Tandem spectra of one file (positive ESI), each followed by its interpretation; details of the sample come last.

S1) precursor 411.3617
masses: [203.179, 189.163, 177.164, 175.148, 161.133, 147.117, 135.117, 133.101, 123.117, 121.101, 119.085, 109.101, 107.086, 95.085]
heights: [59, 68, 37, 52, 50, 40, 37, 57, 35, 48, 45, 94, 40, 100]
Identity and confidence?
The ion is C29H47O+. Class: Prenol lipids. Eluted at 474 s.
Assigned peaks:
  m/z 203.179 C15H23+
  m/z 189.163 C14H21+
  m/z 177.164 C13H21+
  m/z 175.148 C13H19+
  m/z 161.133 C12H17+
  m/z 147.117 C11H15+
  m/z 135.117 C10H15+
  m/z 133.101 C10H13+
  m/z 123.117 C9H15+
  m/z 121.101 C9H13+
  m/z 119.085 C9H11+
  m/z 109.101 C8H13+
  m/z 107.086 C8H11+
  m/z 95.085 C7H11+

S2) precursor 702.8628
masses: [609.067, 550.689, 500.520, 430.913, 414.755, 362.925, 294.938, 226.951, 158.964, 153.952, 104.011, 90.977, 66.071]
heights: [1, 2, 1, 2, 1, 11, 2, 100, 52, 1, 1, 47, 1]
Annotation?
Unknown. Eluted at 474 s.

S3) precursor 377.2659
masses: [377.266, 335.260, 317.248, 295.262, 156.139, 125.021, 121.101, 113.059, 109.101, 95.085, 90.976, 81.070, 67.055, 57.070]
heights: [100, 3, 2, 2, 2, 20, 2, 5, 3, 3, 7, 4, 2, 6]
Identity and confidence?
Ion C21H38NaO4+, likely [M+Na]+ of C21H38O4; structure open. Eluted at 475 s.
Assigned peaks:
  m/z 377.266 C21H38NaO4+ (precursor)
  m/z 317.248 C21H33O2+ (H5NaO2 lost)
  m/z 125.021 C4H6NaO3+
  m/z 121.101 C9H13+
  m/z 113.059 C6H9O2+
  m/z 109.101 C8H13+
  m/z 95.085 C7H11+
  m/z 81.070 C6H9+
  m/z 67.055 C5H7+
  m/z 57.070 C4H9+
Chance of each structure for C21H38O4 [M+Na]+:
  Persenone B, CCCCCCCCCCCCCC=CC(=O)CC(O)COC(C)=O 21%
  something else 79%

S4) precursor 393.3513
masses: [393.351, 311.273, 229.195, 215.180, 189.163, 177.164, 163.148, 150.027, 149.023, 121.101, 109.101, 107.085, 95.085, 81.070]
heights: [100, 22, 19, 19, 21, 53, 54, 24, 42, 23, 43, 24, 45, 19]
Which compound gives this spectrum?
The ion is C29H45+. Eluted at 477 s.
Assigned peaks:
  m/z 393.351 C29H45+ (precursor)
  m/z 311.273 C23H35+ (C6H10 lost)
  m/z 229.195 C17H25+ (C12H20 lost)
  m/z 215.180 C16H23+ (C13H22 lost)
  m/z 189.163 C14H21+
  m/z 177.164 C13H21+
  m/z 163.148 C12H19+
  m/z 121.101 C9H13+
  m/z 109.101 C8H13+
  m/z 107.085 C8H11+
  m/z 95.085 C7H11+
  m/z 81.070 C6H9+

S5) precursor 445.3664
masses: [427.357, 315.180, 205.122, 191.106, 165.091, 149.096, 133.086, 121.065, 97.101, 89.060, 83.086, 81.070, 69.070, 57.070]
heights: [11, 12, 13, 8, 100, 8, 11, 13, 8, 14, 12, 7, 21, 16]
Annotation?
The ion is C29H49O3+. Class: Prenol lipids. Eluted at 478 s.
Assigned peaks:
  m/z 427.357 C29H47O2+ (H2O lost)
  m/z 205.122 C13H17O2+
  m/z 191.106 C12H15O2+
  m/z 165.091 C10H13O2+
  m/z 149.096 C10H13O+
  m/z 121.065 C8H9O+
  m/z 97.101 C7H13+
  m/z 83.086 C6H11+
  m/z 81.070 C6H9+
  m/z 69.070 C5H9+
  m/z 57.070 C4H9+

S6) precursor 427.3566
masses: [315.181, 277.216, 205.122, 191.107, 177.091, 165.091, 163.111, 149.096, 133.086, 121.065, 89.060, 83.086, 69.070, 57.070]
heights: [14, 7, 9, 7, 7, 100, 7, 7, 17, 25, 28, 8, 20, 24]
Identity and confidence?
The ion is C29H47O2+. This ion alone may not settle the call. Eluted at 479 s.
Assigned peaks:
  m/z 277.216 C18H29O2+ (C11H18 lost)
  m/z 205.122 C13H17O2+
  m/z 191.107 C12H15O2+
  m/z 177.091 C11H13O2+
  m/z 165.091 C10H13O2+
  m/z 163.111 C11H15O+
  m/z 149.096 C10H13O+
  m/z 121.065 C8H9O+
  m/z 83.086 C6H11+
  m/z 69.070 C5H9+
  m/z 57.070 C4H9+

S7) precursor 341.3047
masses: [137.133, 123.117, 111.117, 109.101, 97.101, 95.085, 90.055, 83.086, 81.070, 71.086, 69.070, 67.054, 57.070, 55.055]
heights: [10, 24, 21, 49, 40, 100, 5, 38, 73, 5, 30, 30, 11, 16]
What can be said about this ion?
The ion is C21H41O3+. Eluted at 483 s.
Assigned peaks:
  m/z 137.133 C10H17+
  m/z 123.117 C9H15+
  m/z 111.117 C8H15+
  m/z 109.101 C8H13+
  m/z 97.101 C7H13+
  m/z 95.085 C7H11+
  m/z 83.086 C6H11+
  m/z 81.070 C6H9+
  m/z 71.086 C5H11+
  m/z 69.070 C5H9+
  m/z 67.054 C5H7+
  m/z 57.070 C4H9+
  m/z 55.055 C4H7+

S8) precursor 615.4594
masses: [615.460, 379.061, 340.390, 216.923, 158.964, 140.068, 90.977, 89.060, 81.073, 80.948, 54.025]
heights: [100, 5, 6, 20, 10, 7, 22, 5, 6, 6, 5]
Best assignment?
Unassigned. Eluted at 485 s.

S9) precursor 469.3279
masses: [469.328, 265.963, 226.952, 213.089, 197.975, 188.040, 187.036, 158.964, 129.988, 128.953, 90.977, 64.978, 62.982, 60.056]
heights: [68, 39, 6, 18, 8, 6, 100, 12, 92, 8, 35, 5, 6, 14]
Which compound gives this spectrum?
No annotation. Eluted at 486 s.

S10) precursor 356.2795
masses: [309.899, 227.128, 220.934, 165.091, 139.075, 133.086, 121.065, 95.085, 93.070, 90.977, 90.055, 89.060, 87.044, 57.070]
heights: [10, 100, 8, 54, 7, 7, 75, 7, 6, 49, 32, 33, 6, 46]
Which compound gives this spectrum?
The ion is C20H38NO4+. Class: Benzene and substituted derivatives. Eluted at 488 s.
Assigned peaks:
  m/z 227.128 C12H19O4+ (C8H19N lost)
  m/z 165.091 C10H13O2+ (C10H25NO2 lost)
  m/z 139.075 C8H11O2+
  m/z 121.065 C8H9O+
  m/z 95.085 C7H11+
  m/z 93.070 C7H9+
  m/z 87.044 C4H7O2+
  m/z 57.070 C4H9+

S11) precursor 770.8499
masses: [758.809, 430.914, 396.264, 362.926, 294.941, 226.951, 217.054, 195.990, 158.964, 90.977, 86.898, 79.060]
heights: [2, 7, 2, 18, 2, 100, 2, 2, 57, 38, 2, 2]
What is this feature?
No confident match or formula. Eluted at 489 s.

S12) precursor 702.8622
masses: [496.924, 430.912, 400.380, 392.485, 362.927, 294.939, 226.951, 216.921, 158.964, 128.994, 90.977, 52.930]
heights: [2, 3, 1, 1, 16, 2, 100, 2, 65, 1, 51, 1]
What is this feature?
Not annotated. Eluted at 490 s.

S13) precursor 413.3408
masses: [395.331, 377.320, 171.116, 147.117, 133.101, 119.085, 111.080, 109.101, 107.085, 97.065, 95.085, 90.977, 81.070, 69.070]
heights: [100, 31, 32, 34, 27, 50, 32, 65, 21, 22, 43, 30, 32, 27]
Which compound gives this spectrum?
Ion C28H45O2+, likely [M+H]+ of C28H44O2; structure open. Eluted at 491 s.
Assigned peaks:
  m/z 395.331 C28H43O+ (H2O lost)
  m/z 377.320 C28H41+ (2 H2O lost)
  m/z 171.116 C13H15+
  m/z 147.117 C11H15+
  m/z 133.101 C10H13+
  m/z 119.085 C9H11+
  m/z 111.080 C7H11O+
  m/z 109.101 C8H13+
  m/z 107.085 C8H11+
  m/z 97.065 C6H9O+
  m/z 95.085 C7H11+
  m/z 81.070 C6H9+
  m/z 69.070 C5H9+

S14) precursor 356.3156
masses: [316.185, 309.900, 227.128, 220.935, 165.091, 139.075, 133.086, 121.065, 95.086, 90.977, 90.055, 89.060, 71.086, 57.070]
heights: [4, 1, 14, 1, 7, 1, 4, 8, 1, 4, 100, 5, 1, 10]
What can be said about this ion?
Ion C21H42NO3+, likely [M+H]+ of C21H41NO3; structure open. Class: Carboxylic acids and derivatives. Eluted at 492 s.
Assigned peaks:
  m/z 165.091 C10H13O2+ (C11H29NO lost)
  m/z 121.065 C8H9O+
  m/z 90.055 C3H8NO2+
  m/z 57.070 C4H9+
Chance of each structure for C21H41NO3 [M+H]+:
  N-Stearoyl alanine, CCCCCCCCCCCCCCCCCC(=O)NC(C)C(=O)O 27%
  2-[methyl(octadecanoyl)amino]acetic acid, CCCCCCCCCCCCCCCCCC(=O)N(C)CC(=O)O 16%
  something else 57%

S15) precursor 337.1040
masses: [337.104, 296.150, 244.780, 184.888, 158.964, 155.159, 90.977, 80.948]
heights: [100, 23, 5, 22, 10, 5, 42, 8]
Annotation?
Unknown. Eluted at 493 s.

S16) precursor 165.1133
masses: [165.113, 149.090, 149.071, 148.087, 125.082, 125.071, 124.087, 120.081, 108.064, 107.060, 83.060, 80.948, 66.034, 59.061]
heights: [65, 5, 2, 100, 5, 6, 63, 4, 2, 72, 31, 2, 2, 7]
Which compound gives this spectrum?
The ion is C8H13N4+. Eluted at 496 s.
Assigned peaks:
  m/z 165.113 C8H13N4+ (precursor)
  m/z 148.087 C8H10N3+ (NH3 lost)
  m/z 125.082 C5H9N4+ (C3H4 lost)
  m/z 124.087 C6H10N3+ (C2H3N lost)
  m/z 107.060 C6H7N2+ (C2H6N2 lost)
  m/z 83.060 C4H7N2+ (C4H6N2 lost)
  m/z 59.061 C2H7N2+ (C6H6N2 lost)

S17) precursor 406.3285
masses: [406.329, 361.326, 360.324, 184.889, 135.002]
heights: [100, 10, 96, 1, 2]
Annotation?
The ion is C23H45NNaO3+. Eluted at 497 s.
Assigned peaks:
  m/z 406.329 C23H45NNaO3+ (precursor)
  m/z 360.324 C22H43NNaO+ (CH2O2 lost)
Chance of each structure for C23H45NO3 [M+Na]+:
  Serinolamide A, CCCCCCCCCCCCCC=CCCC(=O)N(C)C(CO)COC 26%
  11-(dodecanoylamino)undecanoic acid, CCCCCCCCCCCC(=O)NCCCCCCCCCCC(=O)O 5%
  something else 69%

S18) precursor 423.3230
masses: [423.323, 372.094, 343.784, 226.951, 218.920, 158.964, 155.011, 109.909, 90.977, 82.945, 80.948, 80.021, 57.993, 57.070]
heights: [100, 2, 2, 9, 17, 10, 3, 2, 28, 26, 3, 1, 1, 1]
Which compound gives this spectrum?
Unknown. Eluted at 498 s.

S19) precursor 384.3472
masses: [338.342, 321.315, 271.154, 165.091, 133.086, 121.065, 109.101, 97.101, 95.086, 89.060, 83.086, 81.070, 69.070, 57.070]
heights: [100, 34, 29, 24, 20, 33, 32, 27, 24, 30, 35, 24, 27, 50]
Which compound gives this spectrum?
Ion C23H46NO3+, likely [M+H]+ of C23H45NO3; structure open. Eluted at 498 s.
Assigned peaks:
  m/z 338.342 C22H44NO+ (CH2O2 lost)
  m/z 321.315 C22H41O+ (CH5NO2 lost)
  m/z 165.091 C10H13O2+
  m/z 121.065 C8H9O+
  m/z 109.101 C8H13+
  m/z 97.101 C7H13+
  m/z 95.086 C7H11+
  m/z 83.086 C6H11+
  m/z 81.070 C6H9+
  m/z 69.070 C5H9+
  m/z 57.070 C4H9+
Chance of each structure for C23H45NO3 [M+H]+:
  23-amino-23-oxotricosanoic acid, NC(=O)CCCCCCCCCCCCCCCCCCCCCC(=O)O 18%
  2-amino-8-oxotricosanoic acid, CCCCCCCCCCCCCCCC(=O)CCCCCC(N)C(=O)O 3%
  something else 79%

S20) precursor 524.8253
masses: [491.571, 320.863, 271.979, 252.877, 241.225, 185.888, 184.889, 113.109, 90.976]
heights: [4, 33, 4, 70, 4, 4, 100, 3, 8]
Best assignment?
No confident match or formula. Eluted at 498 s.

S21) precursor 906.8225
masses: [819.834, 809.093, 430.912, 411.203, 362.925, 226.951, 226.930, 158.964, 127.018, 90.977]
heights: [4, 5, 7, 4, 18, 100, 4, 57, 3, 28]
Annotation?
Not annotated. Eluted at 498 s.

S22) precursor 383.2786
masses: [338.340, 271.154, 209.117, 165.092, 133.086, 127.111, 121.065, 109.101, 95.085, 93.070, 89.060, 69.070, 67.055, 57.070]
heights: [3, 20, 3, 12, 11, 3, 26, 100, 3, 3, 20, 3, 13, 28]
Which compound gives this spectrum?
Ion C22H39O5+, likely [M+H]+ of C22H38O5; structure open. Eluted at 499 s.
Assigned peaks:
  m/z 271.154 C14H23O5+ (C8H16 lost)
  m/z 165.092 C10H13O2+
  m/z 121.065 C8H9O+
  m/z 109.101 C8H13+
  m/z 67.055 C5H7+
  m/z 57.070 C4H9+
Chance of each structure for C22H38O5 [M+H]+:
  Triton X-45(n=4), CC(C)(C)CC(C)(C)c1ccc(OCCOCCOCCOCCO)cc1 45%
  something else 55%

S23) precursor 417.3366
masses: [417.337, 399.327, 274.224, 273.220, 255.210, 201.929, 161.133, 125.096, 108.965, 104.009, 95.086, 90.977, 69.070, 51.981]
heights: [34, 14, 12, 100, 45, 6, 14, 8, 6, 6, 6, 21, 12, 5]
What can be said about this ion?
C27H44O3, [M+H]+: Tigogenin or an isomer (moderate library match). CC1CCC2(OC1)OC1CC3C4CCC5CC(O)CCC5(C)C4CCC3(C)C1C2C. Class: Prenol lipids. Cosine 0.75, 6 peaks. Eluted at 503 s.
Assigned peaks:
  m/z 417.337 C27H45O3+ (precursor)
  m/z 273.220 C19H29O+ (C8H16O2 lost)
  m/z 255.210 C19H27+ (C8H18O3 lost)
  m/z 161.133 C12H17+
  m/z 125.096 C8H13O+
  m/z 95.086 C7H11+
  m/z 69.070 C5H9+

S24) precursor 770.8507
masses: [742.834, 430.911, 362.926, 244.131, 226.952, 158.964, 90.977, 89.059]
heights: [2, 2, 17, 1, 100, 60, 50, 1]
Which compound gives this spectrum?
Not annotated. Eluted at 504 s.

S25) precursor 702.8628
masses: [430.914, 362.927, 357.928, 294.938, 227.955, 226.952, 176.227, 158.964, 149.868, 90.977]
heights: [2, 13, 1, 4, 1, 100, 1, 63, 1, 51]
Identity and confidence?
Not annotated. Eluted at 506 s.

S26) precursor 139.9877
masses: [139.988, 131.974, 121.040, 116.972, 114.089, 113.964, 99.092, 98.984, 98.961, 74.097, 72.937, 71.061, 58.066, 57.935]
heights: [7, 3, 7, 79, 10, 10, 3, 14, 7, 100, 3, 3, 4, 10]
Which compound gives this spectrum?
Unknown. Eluted at 507 s.

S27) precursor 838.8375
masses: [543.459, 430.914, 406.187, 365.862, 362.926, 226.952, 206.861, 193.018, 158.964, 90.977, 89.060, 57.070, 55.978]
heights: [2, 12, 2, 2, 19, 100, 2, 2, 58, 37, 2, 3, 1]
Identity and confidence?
No confident match or formula. Eluted at 507 s.

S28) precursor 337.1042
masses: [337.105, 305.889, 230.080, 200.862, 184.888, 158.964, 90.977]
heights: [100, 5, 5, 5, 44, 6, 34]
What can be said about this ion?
Unknown. Eluted at 509 s.

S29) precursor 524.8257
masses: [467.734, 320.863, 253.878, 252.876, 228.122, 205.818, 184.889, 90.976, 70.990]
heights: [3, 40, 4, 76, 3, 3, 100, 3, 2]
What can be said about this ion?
Not annotated. Eluted at 514 s.

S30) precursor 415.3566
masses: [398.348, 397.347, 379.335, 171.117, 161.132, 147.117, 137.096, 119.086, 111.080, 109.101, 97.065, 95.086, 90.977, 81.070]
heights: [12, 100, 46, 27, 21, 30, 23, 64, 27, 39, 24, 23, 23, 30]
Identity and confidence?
The ion is C28H47O2+. Class: Steroids and steroid derivatives. Eluted at 518 s.
Assigned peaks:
  m/z 397.347 C28H45O+ (H2O lost)
  m/z 379.335 C28H43+ (2 H2O lost)
  m/z 171.117 C13H15+
  m/z 161.132 C12H17+
  m/z 147.117 C11H15+
  m/z 137.096 C9H13O+
  m/z 119.086 C9H11+
  m/z 111.080 C7H11O+
  m/z 109.101 C8H13+
  m/z 97.065 C6H9O+
  m/z 95.086 C7H11+
  m/z 81.070 C6H9+

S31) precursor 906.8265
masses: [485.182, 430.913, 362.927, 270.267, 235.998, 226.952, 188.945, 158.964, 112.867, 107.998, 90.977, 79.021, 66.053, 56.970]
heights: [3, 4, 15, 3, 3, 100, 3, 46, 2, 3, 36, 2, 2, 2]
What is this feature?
No confident match or formula. Eluted at 520 s.

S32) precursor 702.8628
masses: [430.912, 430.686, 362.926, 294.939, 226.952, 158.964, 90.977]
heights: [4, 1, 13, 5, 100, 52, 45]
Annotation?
Unassigned. Eluted at 522 s.

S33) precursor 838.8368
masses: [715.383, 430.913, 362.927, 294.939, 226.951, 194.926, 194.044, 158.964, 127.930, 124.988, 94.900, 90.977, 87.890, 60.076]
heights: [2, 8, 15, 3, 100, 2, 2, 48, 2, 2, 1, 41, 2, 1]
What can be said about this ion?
No annotation. Eluted at 523 s.

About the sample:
Sample origin: Homo sapiens
Instrument: Q Exactive
Method: C18 RP UHPLC positive, Q Exactive
Material: stool
Treatment: stored in buffer
Project: Neurogerm Core buffer-stored samples.
